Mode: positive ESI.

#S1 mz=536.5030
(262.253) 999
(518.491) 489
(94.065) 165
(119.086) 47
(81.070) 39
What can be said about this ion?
Ion C34H66NO3+, likely [M+H]+ of C34H65NO3; structure open. Observed at 21.3 min.
Peak assignments: 94.065 C6H8N+ | 119.086 C9H11+ | 262.253 C18H32N+ | 518.491 C34H64NO2+

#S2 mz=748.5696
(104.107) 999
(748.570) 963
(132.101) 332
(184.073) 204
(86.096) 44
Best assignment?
Ion formula probably C44H78NO8+. Observed at 21.2 min.
Peak assignments: 86.096 C5H12N+ | 104.107 C5H14NO+ | 132.101 C6H14NO2+ | 748.570 precursor

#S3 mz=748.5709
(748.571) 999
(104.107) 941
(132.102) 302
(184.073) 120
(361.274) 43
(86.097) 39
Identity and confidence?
Ion formula probably C44H78NO8+. Observed at 21.2 min.
Peak assignments: 86.097 C5H12N+ | 104.107 C5H14NO+ | 132.102 C6H14NO2+ | 361.274 C23H37O3+ | 748.571 precursor

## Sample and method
Organism: Orbicella faveolata
MS platform: impact II
Preparation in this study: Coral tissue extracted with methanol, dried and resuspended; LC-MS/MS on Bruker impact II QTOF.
Sample metadata: material: coral tissue extract; setting: Sand; health: SCTLD present; time: Summer
Study: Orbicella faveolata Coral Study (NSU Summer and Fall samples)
